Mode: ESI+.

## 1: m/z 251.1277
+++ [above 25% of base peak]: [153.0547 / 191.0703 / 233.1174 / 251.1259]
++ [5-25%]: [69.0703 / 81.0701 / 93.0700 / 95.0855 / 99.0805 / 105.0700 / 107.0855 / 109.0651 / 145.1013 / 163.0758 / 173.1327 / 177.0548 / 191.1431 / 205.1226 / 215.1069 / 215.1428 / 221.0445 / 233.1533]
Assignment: Ion C14H19O4+, likely [M+H]+ of C14H18O4; structure open. (p = 0.72). Retention 211 s.
Possible structures for C14H18O4 [M+H]+ (probability): CC=CCCC(=O)C1=CC(C)(O)C(=O)C(C)=C1O (0.08) | COC1=C(CO)C(=O)C(CC=C(C)C)=C(C)C1=O (0.03) | none of these (0.89)

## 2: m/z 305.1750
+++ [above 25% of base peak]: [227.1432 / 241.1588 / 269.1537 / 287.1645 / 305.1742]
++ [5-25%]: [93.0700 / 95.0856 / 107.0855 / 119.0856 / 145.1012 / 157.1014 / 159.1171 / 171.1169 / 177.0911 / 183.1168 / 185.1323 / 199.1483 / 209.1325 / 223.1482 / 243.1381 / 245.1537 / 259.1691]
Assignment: Composition C18H25O4+; not identified further. (p = 1.00). Retention 212 s.
Possible structures for C18H24O4 [M+H]+ (probability): C=C1CCC(C2CC(=O)OC2=O)C(=O)CCC2C1CC2(C)C (0.10) | none of these (0.90)

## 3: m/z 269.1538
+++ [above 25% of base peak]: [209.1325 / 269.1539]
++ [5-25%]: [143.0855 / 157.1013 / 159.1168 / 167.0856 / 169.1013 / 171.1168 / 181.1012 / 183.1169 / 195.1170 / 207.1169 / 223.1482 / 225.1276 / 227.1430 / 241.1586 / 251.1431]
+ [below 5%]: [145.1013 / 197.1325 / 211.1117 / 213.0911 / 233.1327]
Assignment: Composition C18H21O2+; not identified further. (p = 0.99). Retention 213 s.

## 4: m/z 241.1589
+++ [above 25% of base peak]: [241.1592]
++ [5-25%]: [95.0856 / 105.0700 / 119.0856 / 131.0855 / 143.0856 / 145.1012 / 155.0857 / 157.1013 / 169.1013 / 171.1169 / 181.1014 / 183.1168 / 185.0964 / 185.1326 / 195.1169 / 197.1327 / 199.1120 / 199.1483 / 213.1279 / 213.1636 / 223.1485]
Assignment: Composition C17H21O+; not identified further. (p = 1.00) May be an in-source fragment of scan 2. Retention 213 s.

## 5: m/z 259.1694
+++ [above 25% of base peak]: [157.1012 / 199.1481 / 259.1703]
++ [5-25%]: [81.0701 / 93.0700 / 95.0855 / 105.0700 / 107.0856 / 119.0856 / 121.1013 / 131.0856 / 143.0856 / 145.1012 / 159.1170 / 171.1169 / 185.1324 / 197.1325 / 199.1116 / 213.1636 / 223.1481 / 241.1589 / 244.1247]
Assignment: Composition C17H23O2+; not identified further. (p = 1.00) May be an in-source fragment of scan 2. Retention 214 s.

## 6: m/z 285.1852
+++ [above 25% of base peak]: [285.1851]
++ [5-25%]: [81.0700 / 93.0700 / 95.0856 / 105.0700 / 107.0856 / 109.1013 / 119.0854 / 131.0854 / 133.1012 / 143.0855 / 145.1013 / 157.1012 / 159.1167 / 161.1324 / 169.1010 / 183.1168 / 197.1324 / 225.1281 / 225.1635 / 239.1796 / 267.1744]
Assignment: Composition C19H25O2+; not identified further. (p = 1.00). Retention 215 s.

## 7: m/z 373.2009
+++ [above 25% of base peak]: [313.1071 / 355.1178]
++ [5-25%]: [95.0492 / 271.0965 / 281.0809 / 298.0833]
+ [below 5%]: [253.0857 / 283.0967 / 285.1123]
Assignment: Unassigned. Retention 216 s.

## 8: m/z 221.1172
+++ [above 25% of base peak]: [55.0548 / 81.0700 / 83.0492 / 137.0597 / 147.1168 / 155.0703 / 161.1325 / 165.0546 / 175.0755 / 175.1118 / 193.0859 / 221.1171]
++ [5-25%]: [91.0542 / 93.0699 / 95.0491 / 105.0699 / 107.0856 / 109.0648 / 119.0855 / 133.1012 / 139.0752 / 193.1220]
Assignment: Composition C13H17O3+; not identified further. (p = 1.00). Retention 223 s.

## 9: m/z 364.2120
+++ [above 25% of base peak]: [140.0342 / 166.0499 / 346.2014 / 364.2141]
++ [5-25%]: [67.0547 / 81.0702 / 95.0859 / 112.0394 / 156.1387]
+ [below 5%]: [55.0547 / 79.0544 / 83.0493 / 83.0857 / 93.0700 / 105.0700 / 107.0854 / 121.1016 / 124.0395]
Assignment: No confident match or formula. Retention 229 s.

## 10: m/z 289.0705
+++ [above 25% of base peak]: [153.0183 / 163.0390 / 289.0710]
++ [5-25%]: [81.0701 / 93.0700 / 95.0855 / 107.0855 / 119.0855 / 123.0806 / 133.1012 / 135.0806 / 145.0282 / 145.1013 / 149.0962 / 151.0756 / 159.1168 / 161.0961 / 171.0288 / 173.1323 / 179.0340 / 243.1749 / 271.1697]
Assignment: Ion C15H13O6+, likely [M+H]+ of C15H12O6; structure open. (p = 0.95). Retention 229 s.
Possible structures for C15H12O6 [M+H]+ (probability): Eriodictyol, O=C1CC(c2ccc(O)c(O)c2)Oc2cc(O)cc(O)c21 (0.07) | 2',3,4,4',6'-pentahydroxychalcone, O=C(C=Cc1ccc(O)c(O)c1)c1c(O)cc(O)cc1O (0.05) | none of these (0.88)

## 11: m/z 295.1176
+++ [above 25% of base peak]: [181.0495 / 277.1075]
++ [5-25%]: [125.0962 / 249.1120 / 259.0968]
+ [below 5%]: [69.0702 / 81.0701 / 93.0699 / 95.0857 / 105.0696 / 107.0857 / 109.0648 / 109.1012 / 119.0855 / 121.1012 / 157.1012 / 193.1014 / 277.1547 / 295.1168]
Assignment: Ion C15H19O6+, likely [M+H]+ of C15H18O6; structure open. (p = 0.84). Retention 230 s.

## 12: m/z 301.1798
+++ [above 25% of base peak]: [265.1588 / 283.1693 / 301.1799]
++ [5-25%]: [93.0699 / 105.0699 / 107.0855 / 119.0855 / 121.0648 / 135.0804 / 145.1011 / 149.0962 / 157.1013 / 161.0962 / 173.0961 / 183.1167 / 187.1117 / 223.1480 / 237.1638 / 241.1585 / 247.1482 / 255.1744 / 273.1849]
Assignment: Composition C19H25O3+; not identified further. (p = 1.00). Retention 230 s.

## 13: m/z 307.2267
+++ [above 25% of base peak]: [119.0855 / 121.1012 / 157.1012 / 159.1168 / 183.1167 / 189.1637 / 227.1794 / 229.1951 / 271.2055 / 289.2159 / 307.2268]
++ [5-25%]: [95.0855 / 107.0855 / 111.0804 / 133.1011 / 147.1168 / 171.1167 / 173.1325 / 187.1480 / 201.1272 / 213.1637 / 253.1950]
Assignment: Composition C19H31O3+; not identified further. (p = 1.00). Retention 231 s.

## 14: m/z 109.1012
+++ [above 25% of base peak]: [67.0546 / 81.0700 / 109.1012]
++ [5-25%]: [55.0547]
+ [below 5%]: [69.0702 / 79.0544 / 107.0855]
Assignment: Composition C8H13+; not identified further. (p = 1.00). Retention 234 s.

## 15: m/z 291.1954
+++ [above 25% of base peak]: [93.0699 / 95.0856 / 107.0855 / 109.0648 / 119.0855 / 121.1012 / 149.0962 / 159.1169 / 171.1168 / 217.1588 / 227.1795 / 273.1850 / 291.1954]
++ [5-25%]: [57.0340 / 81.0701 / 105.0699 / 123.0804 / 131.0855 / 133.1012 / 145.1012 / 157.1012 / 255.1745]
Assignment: Composition C18H27O3+; not identified further. (p = 1.00). Retention 235 s.

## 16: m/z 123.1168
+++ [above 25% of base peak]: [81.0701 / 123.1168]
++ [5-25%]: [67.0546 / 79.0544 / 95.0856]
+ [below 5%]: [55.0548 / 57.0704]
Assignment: Composition C9H15+; not identified further. (p = 1.00). Retention 236 s.

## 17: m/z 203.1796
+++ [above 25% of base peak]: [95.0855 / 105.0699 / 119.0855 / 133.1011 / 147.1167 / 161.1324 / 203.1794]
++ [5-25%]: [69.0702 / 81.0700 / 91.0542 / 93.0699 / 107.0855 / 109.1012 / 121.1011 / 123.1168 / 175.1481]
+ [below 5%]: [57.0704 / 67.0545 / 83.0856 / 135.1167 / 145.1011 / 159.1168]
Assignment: Composition C15H23+; not identified further. (p = 1.00). Retention 238 s.

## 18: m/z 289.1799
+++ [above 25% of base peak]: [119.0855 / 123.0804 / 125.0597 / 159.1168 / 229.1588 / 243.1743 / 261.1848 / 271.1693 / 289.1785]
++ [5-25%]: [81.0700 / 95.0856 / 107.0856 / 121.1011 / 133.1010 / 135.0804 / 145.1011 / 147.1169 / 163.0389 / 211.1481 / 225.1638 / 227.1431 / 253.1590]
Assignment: Composition C18H25O3+; not identified further. (p = 0.99). Retention 240 s.

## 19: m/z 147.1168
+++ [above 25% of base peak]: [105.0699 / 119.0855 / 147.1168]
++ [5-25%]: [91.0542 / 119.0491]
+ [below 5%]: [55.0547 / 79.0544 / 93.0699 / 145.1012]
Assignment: Composition C11H15+; not identified further. (p = 1.00). Retention 240 s.

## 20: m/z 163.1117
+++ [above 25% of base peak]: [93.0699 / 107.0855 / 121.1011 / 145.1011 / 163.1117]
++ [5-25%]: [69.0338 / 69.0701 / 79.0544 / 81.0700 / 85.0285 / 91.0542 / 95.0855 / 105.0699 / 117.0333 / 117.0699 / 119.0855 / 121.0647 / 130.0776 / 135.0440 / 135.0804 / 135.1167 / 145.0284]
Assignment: Composition C11H15O+; not identified further. (p = 1.00). Retention 241 s.

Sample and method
Source given for the study: environmental samples
MS platform: Q Exactive
Preparation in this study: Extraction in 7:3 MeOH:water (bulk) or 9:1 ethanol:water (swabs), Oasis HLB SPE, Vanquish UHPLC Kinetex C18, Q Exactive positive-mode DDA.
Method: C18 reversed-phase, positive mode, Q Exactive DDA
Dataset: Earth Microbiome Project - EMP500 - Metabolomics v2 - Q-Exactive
